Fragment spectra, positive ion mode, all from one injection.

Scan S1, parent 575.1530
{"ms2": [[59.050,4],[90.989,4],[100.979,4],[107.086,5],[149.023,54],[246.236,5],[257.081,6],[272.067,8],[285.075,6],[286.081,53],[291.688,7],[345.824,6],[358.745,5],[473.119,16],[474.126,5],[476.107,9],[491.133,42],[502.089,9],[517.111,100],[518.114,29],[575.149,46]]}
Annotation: Likely formula C31H26O11 ([M+H]+, ion C31H27O11+). Eluted at 8.8 min.
Peaks: 59.050 C3H7O+; 107.086 C8H11+; 149.023 C8H5O3+; 257.081 C15H13O4+; 285.075 C16H13O5+; 491.133 C27H23O9+; 517.111 C28H21O10+; 575.149 C31H27O11+ (precursor)
Ranked candidates for C31H26O11 [M+H]+: Aurasperone F, COc1cc(OC)c2c(O)c3c(=O)cc(C)oc3c(-c3c(O)cc4cc5c(c(O)c4c3OC)C(=O)CC(C)(O)O5)c2c1: 0.12; Teratopyrone B, COc1cc(OC)c2c(O)c3c(=O)cc(C)oc3c(-c3c(OC)cc4cc5c(c(O)c4c3O)C(=O)CC(C)(O)O5)c2c1: 0.05; COc1cc(OC)c2c(O)c3c(c(-c4c(O)cc5cc(O)c6c(=O)cc(C)oc6c5c4OC)c2c1)OC(C)(O)CC3=O: 0.05; Nigerasperone C, COc1cc(OC)c2c(O)c3c(c(-c4c(OC)c5c(O)c6c(O)cc(C)oc6cc5cc4=O)c2c1)OC(C)(O)CC3=O: 0.05; none of these: 0.73

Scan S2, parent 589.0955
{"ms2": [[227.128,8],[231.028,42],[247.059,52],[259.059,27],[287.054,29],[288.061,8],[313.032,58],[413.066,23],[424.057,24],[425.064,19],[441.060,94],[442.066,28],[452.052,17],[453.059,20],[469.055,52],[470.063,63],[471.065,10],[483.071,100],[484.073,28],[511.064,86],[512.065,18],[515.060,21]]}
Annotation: Ion formula C30H21O13+; adduct and structure open. Likely class: Naphthopyrans. Eluted at 9.1 min.
Peaks: 231.028 C12H7O5+; 247.059 C13H11O5+; 259.059 C14H11O5+; 287.054 C15H11O6+; 413.066 C24H13O7+; 425.064 C25H13O7+; 441.060 C25H13O8+; 470.063 C26H14O9+•; 483.071 C27H15O9+; 511.064 C28H15O10+; 515.060 C27H15O11+

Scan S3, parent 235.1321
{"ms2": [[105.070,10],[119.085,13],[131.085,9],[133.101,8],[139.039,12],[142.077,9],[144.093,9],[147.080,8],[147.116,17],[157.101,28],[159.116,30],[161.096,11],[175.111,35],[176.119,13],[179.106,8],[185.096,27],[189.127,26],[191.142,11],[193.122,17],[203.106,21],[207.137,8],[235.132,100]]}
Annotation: Ion formula C14H19O3+; adduct and structure open. Likely class: Pyrans. Eluted at 9.3 min.
Peaks: 105.070 C8H9+; 119.085 C9H11+; 131.085 C10H11+; 133.101 C10H13+; 139.039 C7H7O3+; 142.077 C11H10+•; 144.093 C11H12+•; 147.080 C10H11O+; 147.116 C11H15+; 157.101 C12H13+; 159.116 C12H15+; 161.096 C11H13O+; 175.111 C12H15O+; 176.119 C12H16O+•; 179.106 C11H15O2+; 185.096 C13H13O+; 189.127 C13H17O+; 191.142 C13H19O+; 193.122 C12H17O2+; 203.106 C13H15O2+; 207.137 C13H19O2+; 235.132 C14H19O3+ (precursor)

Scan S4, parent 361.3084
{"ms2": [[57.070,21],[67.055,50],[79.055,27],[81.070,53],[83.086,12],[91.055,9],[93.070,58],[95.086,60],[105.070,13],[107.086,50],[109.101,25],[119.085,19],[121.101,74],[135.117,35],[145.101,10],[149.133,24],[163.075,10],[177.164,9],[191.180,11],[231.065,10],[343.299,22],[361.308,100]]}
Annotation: Ion formula C24H41O2+; adduct and structure open. Eluted at 9.0 min.
Peaks: 57.070 C4H9+; 67.055 C5H7+; 79.055 C6H7+; 81.070 C6H9+; 83.086 C6H11+; 91.055 C7H7+; 93.070 C7H9+; 95.086 C7H11+; 105.070 C8H9+; 107.086 C8H11+; 109.101 C8H13+; 119.085 C9H11+; 121.101 C9H13+; 135.117 C10H15+; 145.101 C11H13+; 149.133 C11H17+; 163.075 C10H11O2+; 177.164 C13H21+; 191.180 C14H23+; 343.299 C24H39O+; 361.308 C24H41O2+ (precursor)

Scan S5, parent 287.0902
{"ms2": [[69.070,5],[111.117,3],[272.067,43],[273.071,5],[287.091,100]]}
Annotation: Likely formula C16H14O5 ([M+H]+, ion C16H15O5+). Eluted at 9.2 min.
Peaks: 69.070 C5H9+; 272.067 C15H12O5+•; 287.091 C16H15O5+ (precursor)

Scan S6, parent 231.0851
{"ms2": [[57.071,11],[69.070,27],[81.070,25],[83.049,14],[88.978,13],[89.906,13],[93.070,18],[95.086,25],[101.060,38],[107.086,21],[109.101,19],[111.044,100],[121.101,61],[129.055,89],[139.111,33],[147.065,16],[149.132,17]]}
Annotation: Tentative composition C10H15O6+. Eluted at 8.9 min.
Peaks: 57.071 C4H9+; 69.070 C5H9+; 81.070 C6H9+; 83.049 C5H7O+; 93.070 C7H9+; 95.086 C7H11+; 101.060 C5H9O2+; 107.086 C8H11+; 109.101 C8H13+; 111.044 C6H7O2+; 129.055 C6H9O3+; 147.065 C6H11O4+

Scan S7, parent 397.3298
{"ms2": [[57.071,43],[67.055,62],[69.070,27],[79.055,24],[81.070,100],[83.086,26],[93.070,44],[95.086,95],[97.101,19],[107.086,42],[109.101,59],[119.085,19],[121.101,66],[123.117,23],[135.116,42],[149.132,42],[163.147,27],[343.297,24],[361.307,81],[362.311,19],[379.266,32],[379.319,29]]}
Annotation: Ion formula C24H45O4+; adduct and structure open. Eluted at 9.0 min.
Peaks: 57.071 C4H9+; 67.055 C5H7+; 69.070 C5H9+; 79.055 C6H7+; 81.070 C6H9+; 83.086 C6H11+; 93.070 C7H9+; 95.086 C7H11+; 97.101 C7H13+; 107.086 C8H11+; 109.101 C8H13+; 119.085 C9H11+; 121.101 C9H13+; 123.117 C9H15+; 135.116 C10H15+; 149.132 C11H17+; 163.147 C12H19+; 379.319 C24H43O3+

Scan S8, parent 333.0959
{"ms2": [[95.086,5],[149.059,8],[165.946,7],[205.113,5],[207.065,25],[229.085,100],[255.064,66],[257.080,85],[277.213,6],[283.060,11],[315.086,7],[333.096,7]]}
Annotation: Likely formula C17H16O7 ([M+H]+, ion C17H17O7+). Eluted at 9.2 min.
Peaks: 95.086 C7H11+; 149.059 C9H9O2+; 207.065 C11H11O4+; 229.085 C14H13O3+; 255.064 C15H11O4+; 257.080 C15H13O4+; 283.060 C16H11O5+; 315.086 C17H15O6+; 333.096 C17H17O7+ (precursor)

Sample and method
The study covers: Bacteria, Fungi
Mass spectrometer: Q Exactive Plus
Study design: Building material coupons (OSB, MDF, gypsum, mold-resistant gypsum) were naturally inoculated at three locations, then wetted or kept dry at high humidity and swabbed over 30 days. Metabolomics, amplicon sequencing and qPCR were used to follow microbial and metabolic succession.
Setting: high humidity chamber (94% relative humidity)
Material: building material coupon swab
Dataset: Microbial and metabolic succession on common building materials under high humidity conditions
Keywords: metabolomics, built environment
